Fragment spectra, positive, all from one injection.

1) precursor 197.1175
57.071 18 C4H9+ loss of C7H8O3
66.982 39
80.948 29
81.070 17 C6H9+ loss of C5H8O3
95.050 17 C6H7O+ loss of C5H10O2
95.086 23 C7H11+ loss of C4H6O3
97.065 19 C6H9O+ loss of C5H8O2
99.044 18 C5H7O2+ loss of C6H10O
109.065 17 C7H9O+ loss of C4H8O2
109.102 21 C8H13+ loss of C3H4O3
123.081 26 C8H11O+ loss of C3H6O2
133.101 39 C10H13+ loss of CH2O2 + H2O
137.096 65 C9H13O+ loss of C2H4O2
151.075 19 C9H11O2+ loss of C2H6O
151.112 71 C10H15O+ loss of CH2O2
155.107 22 C9H15O2+ loss of C2H2O
161.097 27 C11H13O+ loss of 2 H2O
164.040 16
169.123 15 C10H17O2+ loss of CO
179.028 16
179.107 100 C11H15O2+ loss of H2O
197.117 77 C11H17O3+ precursor
Call: Composition C11H17O3+; not identified further. RT = 394 s.
Ranked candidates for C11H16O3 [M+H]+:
- 17% Loliolide, CC1(C)CC(O)CC2(C)OC(=O)C=C12
- 83% none of these

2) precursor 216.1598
55.906 3
57.071 4 C4H9+ loss of C7H13NO3
67.894 21
67.896 8
95.050 9 C6H7O+ loss of C5H15NO2
95.086 4 C7H11+ loss of C4H11NO3
101.060 4
121.102 6 C9H13+ loss of C2H9NO3
127.936 4
135.117 6 C10H15+ loss of CH7NO3
142.996 76
153.128 7 C10H17O+ loss of CH5NO2
158.178 4
160.023 39
163.112 29 C11H15O+ loss of 2 H2O + NH3
173.101 4
181.122 100 C11H17O2+ loss of H2O + NH3
199.133 25 C11H19O3+ loss of NH3
199.153 4
Call: Likely formula C11H18O3 ([M+NH4]+, ion C11H22NO3+). RT = 412 s

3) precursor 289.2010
56.918 4
57.034 34 C3H5O+
59.050 16 C3H7O+
69.071 18 C5H9+
75.045 6 C3H7O2+
87.045 7 C4H7O2+
87.081 5 C5H11O+
97.065 60 C6H9O+ loss of C9H20O4
99.081 3
115.076 100 C6H11O2+ loss of C9H18O3
194.217 3
250.141 3
271.153 3
Call: Tentative composition C15H29O5+. RT = 421 s

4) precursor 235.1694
57.071 6 C4H9+ loss of C11H14O2
59.050 3 C3H7O+ loss of C12H16O
60.058 1
80.029 1
95.086 1 C7H11+ loss of C8H12O2
101.060 14 C5H9O2+ loss of C10H14
109.102 1
118.087 1
149.096 1
175.112 1 C12H15O+ loss of C3H8O
175.148 1
179.071 1
179.107 14 C11H15O2+ loss of C4H8
193.085 1
217.122 1
217.195 1
218.110 1
235.169 100 C15H23O2+ precursor
Call: Composition C15H23O2+; not identified further. RT = 391 s

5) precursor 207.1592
55.055 12 C4H7+ loss of C6H16O4
57.071 21 C4H9+ loss of C6H14O4
59.050 1
73.066 2
80.948 3
83.086 6 C6H11+ loss of C4H12O4
89.060 100 C4H9O2+ loss of C6H14O2
101.097 18 C6H13O+ loss of C4H10O3
107.071 4
133.086 10 C6H13O3+ loss of C4H10O
145.122 2
147.117 1
151.097 6 C6H15O4+ loss of C4H8
166.036 6
Call: Triethylene glycol monobutyl ether, CCCCOCCOCCOCCO; C10H22O4, [M+H]+. No standard was run. Likely class: Organooxygen compounds. RT = 436 s.
Ranked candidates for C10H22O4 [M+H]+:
- 95% Triethylene glycol monobutyl ether, CCCCOCCOCCOCCO
- 5% none of these

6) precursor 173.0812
55.055 6 C4H7+ loss of C4H6O4
57.071 4 C4H9+ loss of C4H4O4
67.055 6 C5H7+ loss of C3H6O4
69.071 6 C5H9+ loss of C3H4O4
71.050 3 C4H7O+ loss of C4H6O3
71.086 3 C5H11+ loss of C3H2O4
83.050 11 C5H7O+ loss of C3H6O3
85.065 3 C5H9O+ loss of C3H4O3
101.060 20 C5H9O2+ loss of C3H4O2
109.065 8 C7H9O+ loss of CH2O2 + H2O
109.102 45
111.044 50 C6H7O2+ loss of C2H6O2
113.060 4 C6H9O2+ loss of C2H4O2
113.096 3
127.076 9 C7H11O2+ loss of CH2O2
129.055 12 C6H9O3+ loss of C2H4O
131.930 13
137.060 7 C8H9O2+ loss of 2 H2O
145.054 3
149.940 34
155.070 49 C8H11O3+ loss of H2O
173.080 100 C8H13O4+ precursor
Call: Composition C8H13O4+; not identified further. RT = 412 s

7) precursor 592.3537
68.067 19
73.029 100 C3H5O2+
87.044 4 C4H7O2+
89.060 69 C4H9O2+
96.922 3
133.086 34 C6H13O3+
163.794 4
192.803 3
199.195 4
224.982 4
282.040 3
451.894 4
Call: Likely formula C25H50O14 ([M+NH4]+, ion C25H54NO14+). Likely class: Carboxylic acids and derivatives. RT = 371 s.
Ranked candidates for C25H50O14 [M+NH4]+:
- 19% O=COCCOCCOCCOCCOCCOCCOCCOCCOCCOCCOCCOCCO (in silico)
- 5% COC(=O)COCCOCCOCCOCCOCCOCCOCCOCCOCCOCCOCCO
- 4% O=C(O)CCOCCOCCOCCOCCOCCOCCOCCOCCOCCOCCOCCO
- 72% none of these

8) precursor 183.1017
67.055 14 C5H7+ loss of C5H8O3
93.070 17 C7H9+ loss of C3H6O3
95.050 15 C6H7O+ loss of C4H8O2
95.086 91 C7H11+ loss of C3H4O3
99.045 31 C5H7O2+ loss of C5H8O
105.034 40 C7H5O+ loss of C3H10O2
105.070 15 C8H9+ loss of C2H6O3
109.102 32 C8H13+ loss of C2H2O3
113.964 33
119.086 65 C9H11+ loss of CH2O2 + H2O
123.081 93 C8H11O+ loss of C2H4O2
125.060 15 C7H9O2+ loss of C3H6O
131.974 17
137.096 100 C9H13O+ loss of CH2O2
141.091 30 C8H13O2+ loss of C2H2O
147.080 17 C10H11O+ loss of 2 H2O
155.107 16 C9H15O2+ loss of CO
155.975 48
159.969 16
165.091 70 C10H13O2+ loss of H2O
177.956 21
183.102 68 C10H15O3+ precursor
Call: Composition C10H15O3+; not identified further. RT = 365 s

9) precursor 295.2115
57.034 2
59.050 100 C3H7O+
101.060 2
103.076 32 C5H11O2+ loss of C9H20O4
117.091 5 C6H13O2+ loss of C8H18O4
120.081 7
127.141 3
169.986 5
173.058 3
197.854 3
210.758 2
215.792 3
257.127 4
259.143 15
259.260 3
Call: Likely formula C14H30O6 ([M+H]+, ion C14H31O6+). Likely class: Organooxygen compounds. RT = 388 s.
Ranked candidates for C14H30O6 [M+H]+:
- 8% COCCOCCCOCCCOCCOCCOC (in silico)
- 6% CC(O)COCC(C)OCCOC(C)COCC(C)O
- 5% CC(O)COC(C)COCCOCC(C)OCC(C)O
- 3% OCCCOCCCOCCCOCCOCCCO (in silico)
- 78% none of these

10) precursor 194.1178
58.066 8 C3H8N+ loss of C8H8O2
59.050 4 C3H7O+ loss of C8H9NO
60.053 2
67.883 3
135.044 19 C8H7O2+ loss of C3H9N
149.060 2 C9H9O2+ loss of C2H7N
162.055 12
167.836 1
171.147 1
176.071 1
176.107 1
194.118 100 C11H16NO2+ precursor
Call: Likely formula C11H15NO2 ([M+H]+, ion C11H16NO2+). RT = 368 s.
Ranked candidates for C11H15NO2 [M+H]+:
- 13% 1,3-Benzodioxolylbutanamine, CCC(N)Cc1ccc2c(c1)OCO2
- 3% CNC(C)Cc1cccc(C(=O)O)c1 (in silico)
- 84% none of these

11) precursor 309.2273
57.034 4
59.050 100 C3H7O+
61.938 2
80.948 8
99.081 2
117.055 7 C5H9O3+ loss of C10H24O3
117.091 17 C6H13O2+ loss of C9H20O4
163.092 2
222.158 2
247.162 2
256.942 2
290.971 2
296.948 2
Call: Likely formula C15H32O6 ([M+H]+, ion C15H33O6+). Likely class: Organooxygen compounds. RT = 403 s.
Ranked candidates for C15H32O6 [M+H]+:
- 28% PPG (5), CC(O)COC(C)COC(C)COC(C)COC(C)CO
- 8% CC(O)COCC(C)OC(C)COCC(C)OC(C)CO
- 4% CC(O)COC(C)COCC(C)OCC(C)OCC(C)O
- 3% OCCCOCCCOCCCOCCCOCCCO
- 57% none of these

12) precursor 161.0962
91.055 2 C7H7+ loss of C4H6O
105.034 1
105.070 3 C8H9+ loss of C3H4O
117.070 1
119.086 5 C9H11+ loss of C2H2O
133.065 53 C9H9O+ loss of C2H4
133.101 2
143.086 2
161.096 100 C11H13O+ precursor
Call: Composition C11H13O+; not identified further. RT = 424 s

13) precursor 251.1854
55.055 5 C4H7+ loss of C8H20O5
57.034 3
57.071 12 C4H9+ loss of C8H18O5
59.050 56 C3H7O+ loss of C9H20O4
73.065 3
83.086 4
89.060 100 C4H9O2+ loss of C8H18O3
98.985 70
101.097 20 C6H13O+ loss of C6H14O4
107.071 5 C4H11O3+ loss of C8H16O2
116.995 2
117.091 8 C6H13O2+ loss of C6H14O3
133.086 19 C6H13O3+ loss of C6H14O2
145.122 5 C8H17O2+ loss of C4H10O3
151.096 2
174.992 2
177.112 3
195.123 3
Call: Composition C12H27O5+; not identified further. Likely class: Organooxygen compounds. RT = 432 s

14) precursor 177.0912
59.050 100 C3H7O+ loss of C8H6O
91.055 8 C7H7+ loss of C4H6O2
98.985 54
117.070 9 C9H9+ loss of C2H4O2
119.086 17 C9H11+ loss of C2H2O2
121.101 4
131.086 21 C10H11+ loss of CH2O2
135.080 5 C9H11O+ loss of C2H2O
135.117 3
149.023 16
149.096 26 C10H13O+ loss of CO
159.080 5 C11H11O+ loss of H2O
159.117 72
162.104 6
177.091 30 C11H13O2+ precursor
Call: Composition C11H13O2+; not identified further. RT = 394 s.
Ranked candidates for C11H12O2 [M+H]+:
- 19% Cinnamyl acetate, CC(=O)OCC=Cc1ccccc1
- 81% none of these

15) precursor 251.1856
57.034 7 C3H5O+ loss of C9H22O4
59.050 100 C3H7O+ loss of C9H20O4
89.060 4
98.985 66
99.081 2
116.995 2
117.091 13 C6H13O2+ loss of C6H14O3
174.992 2
191.070 2
Call: Likely formula C12H26O5 ([M+H]+, ion C12H27O5+). Likely class: Organooxygen compounds. RT = 399 s.
Ranked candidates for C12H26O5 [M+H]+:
- 46% Tetrapropylene glycol, CC(O)COC(C)COC(C)COC(C)CO
- 10% 3-[3-[3-(3-hydroxypropoxy)propoxy]propoxy]propan-1-ol, OCCCOCCCOCCCOCCCO
- 6% CC(O)COCC(C)OC(C)COCC(C)O
- 6% CC(O)COC(C)COCC(C)OCC(C)O
- 6% 1-[2-[2-(2-hydroxypropoxy)propoxy]propoxy]propan-2-ol, CC(O)COCC(C)OCC(C)OCC(C)O
- 26% none of these

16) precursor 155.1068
67.055 46 C5H7+ loss of C4H8O2
71.050 13 C4H7O+ loss of C5H8O
81.070 49 C6H9+ loss of C3H6O2
83.050 9 C5H7O+ loss of C4H8O
85.065 23 C5H9O+ loss of C4H6O
93.070 15 C7H9+ loss of C2H6O2
95.050 18 C6H7O+ loss of C3H8O
95.086 43 C7H11+ loss of C2H4O2
97.065 11 C6H9O+ loss of C3H6O
99.045 12 C5H7O2+ loss of C4H8
109.065 54 C7H9O+ loss of C2H6O
109.102 100 C8H13+ loss of CH2O2
111.044 17 C6H7O2+ loss of C3H8
111.081 10 C7H11O+ loss of C2H4O
113.060 15 C6H9O2+ loss of C3H6
119.086 9 C9H11+ loss of 2 H2O
127.076 31 C7H11O2+ loss of C2H4
127.112 8 C8H15O+ loss of CO
128.951 11
137.060 13
137.096 24 C9H13O+ loss of H2O
155.107 33 C9H15O2+ precursor
Call: Likely formula C9H14O2 ([M+H]+, ion C9H15O2+). RT = 375 s

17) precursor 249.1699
57.034 17 C3H5O+ loss of C9H20O4
59.050 100 C3H7O+ loss of C9H18O4
69.071 7 C5H9+ loss of C7H16O5
75.045 6 C3H7O2+ loss of C9H18O3
80.948 8
83.931 4
87.044 3
87.081 3
97.065 35 C6H9O+ loss of C6H16O4
101.060 4
115.076 89 C6H11O2+ loss of C6H14O3
117.091 8 C6H13O2+ loss of C6H12O3
150.068 5
156.858 4
161.096 50 C11H13O+ loss of CH12O4
166.941 3
170.079 4
240.305 4
Call: Likely formula C12H24O5 ([M+H]+, ion C12H25O5+). Likely class: Organooxygen compounds. RT = 371 s

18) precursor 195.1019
81.070 10 C6H9+ loss of C5H6O3
89.060 100
93.070 10 C7H9+ loss of C4H6O3
107.086 18 C8H11+ loss of C3H4O3
111.044 10 C6H7O2+ loss of C5H8O
119.086 10 C9H11+ loss of C2H4O3
121.102 15 C9H13+ loss of C2H2O3
125.096 17 C8H13O+ loss of C3H2O2
131.086 15 C10H11+ loss of CH2O2 + H2O
133.086 23
135.081 11 C9H11O+ loss of C2H4O2
135.117 20
137.096 9 C9H13O+ loss of C2H2O2
149.096 26 C10H13O+ loss of CH2O2
153.091 21 C9H13O2+ loss of C2H2O
163.075 30 C10H11O2+ loss of CH4O
167.107 21 C10H15O2+ loss of CO
177.048 12
177.091 31 C11H13O2+ loss of H2O
177.128 13
180.035 11
195.102 64 C11H15O3+ precursor
Call: Composition C11H15O3+; not identified further. RT = 388 s

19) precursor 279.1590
57.034 5 C3H5O+
57.071 9 C4H9+
59.050 52 C3H7O+
71.086 2
87.045 43 C4H7O2+ loss of C12H16O2
101.060 5 C5H9O2+ loss of C11H14O2
117.091 6 C6H13O2+ loss of C10H10O2
119.085 1
149.023 100 C8H5O3+ loss of C8H18O
167.034 2
195.081 3
223.075 9
233.060 3
251.070 2
Call: Likely formula C16H22O4 ([M+H]+, ion C16H23O4+). Likely class: Benzene and substituted derivatives. RT = 443 s

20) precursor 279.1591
57.071 8 C4H9+
59.050 7 C3H7O+
66.958 11
66.960 1
71.086 4 C5H11+
87.045 10 C4H7O2+ loss of C12H16O2
101.060 14 C5H9O2+ loss of C11H14O2
105.070 1
149.023 100 C8H5O3+ loss of C8H18O
167.034 2
167.085 3
195.080 2
223.075 10
251.070 1
Call: Likely formula C16H22O4 ([M+H]+, ion C16H23O4+). RT = 393 s

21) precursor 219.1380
70.066 1
116.071 2
121.065 1
135.080 1
149.096 1
163.075 17 C10H11O2+ loss of C4H8
164.083 20 C10H12O2+•
177.091 100 C11H13O2+ loss of C3H6
191.107 9 C12H15O2+ loss of C2H4
219.138 67 C14H19O2+ precursor
Call: Composition C14H19O2+; not identified further. RT = 424 s

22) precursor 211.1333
67.055 15 C5H7+ loss of C7H12O3
67.897 12
69.070 15 C5H9+ loss of C7H10O3
80.949 16
81.070 19 C6H9+ loss of C6H10O3
82.945 29
87.045 10 C4H7O2+ loss of C8H12O
95.050 41 C6H7O+ loss of C6H12O2
107.086 18 C8H11+ loss of C4H8O3
109.065 10 C7H9O+ loss of C5H10O2
109.102 24 C8H13+ loss of C4H6O3
133.101 35 C10H13+ loss of C2H6O3
137.096 28 C9H13O+ loss of C3H6O2
147.117 31 C11H15+ loss of CH2O2 + H2O
151.075 20 C9H11O2+ loss of C3H8O
151.112 100 C10H15O+ loss of C2H4O2
165.091 73 C10H13O2+ loss of C2H6O
165.127 32 C11H17O+ loss of CH2O2
175.112 21 C12H15O+ loss of 2 H2O
193.086 23
193.122 49 C12H17O2+ loss of H2O
211.133 92 C12H19O3+ precursor
Call: Composition C12H19O3+; not identified further. RT = 412 s.
Ranked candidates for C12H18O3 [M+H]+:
- 18% Jasmonic acid, CCC=CCC1C(=O)CCC1CC(=O)O
- 82% none of these

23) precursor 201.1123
74.932 8
81.071 28 C6H9+ loss of C4H8O4
95.086 53 C7H11+ loss of C3H6O4
109.102 12 C8H13+ loss of C2H4O4
111.045 13 C6H7O2+ loss of C4H10O2
114.055 57
116.967 61
119.086 62 C9H11+ loss of CH6O4
121.101 9 C9H13+ loss of CH4O4
123.081 38 C8H11O+ loss of C2H6O3
129.055 37 C6H9O3+ loss of C4H8O
137.096 95 C9H13O+ loss of CH2O2 + H2O
141.055 8 C7H9O3+ loss of C3H8O
141.091 21 C8H13O2+ loss of C2H4O2
141.959 9
145.054 32
155.975 9
165.091 29 C10H13O2+ loss of 2 H2O
173.049 25
177.956 11
183.102 25 C10H15O3+ loss of H2O
201.112 100 C10H17O4+ precursor
Call: Composition C10H17O4+; not identified further. RT = 371 s

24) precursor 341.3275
73.047 4
87.044 1
91.058 10
96.922 1
98.097 9 C6H12N+
115.123 31 C6H15N2+
132.150 4 C6H18N3+
160.144 1
180.791 1
183.192 1
190.185 1
209.201 1
210.185 36 C13H24NO+ loss of C6H17N3
239.211 1
267.243 25 C16H31N2O+ loss of C3H10N2
314.719 1
323.317 16
324.301 4 C19H38N3O+ loss of NH3
341.327 100 C19H41N4O+ precursor
Call: Tentative composition C19H41N4O+. RT = 430 s

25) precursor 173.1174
55.055 16 C4H7+ loss of C5H10O3
57.034 14 C3H5O+ loss of C6H12O2
67.055 11 C5H7+ loss of C4H10O3
69.071 12 C5H9+ loss of C4H8O3
83.050 19 C5H7O+ loss of C4H10O2
87.045 6 C4H7O2+ loss of C5H10O
90.904 10
95.086 13 C7H11+ loss of C2H6O3
101.060 39 C5H9O2+ loss of C4H8O
109.065 11 C7H9O+ loss of C2H8O2
109.102 100 C8H13+ loss of CH2O2 + H2O
111.044 93 C6H7O2+ loss of C3H10O
113.060 7 C6H9O2+ loss of C3H8O
127.076 22 C7H11O2+ loss of C2H6O
129.055 27 C6H9O3+ loss of C3H8
131.930 29
137.060 14
137.096 12 C9H13O+ loss of 2 H2O
145.101 10
149.940 63
155.070 93
173.117 14 C9H17O3+ precursor
Call: Likely formula C9H16O3 ([M+H]+, ion C9H17O3+). RT = 410 s

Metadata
Organism listed for the study: Bathymodiolus antarcticus|1684310
Mass spectrometer: Q Exactive
Preparation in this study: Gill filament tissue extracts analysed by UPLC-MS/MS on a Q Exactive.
Material: gill filament
Dataset: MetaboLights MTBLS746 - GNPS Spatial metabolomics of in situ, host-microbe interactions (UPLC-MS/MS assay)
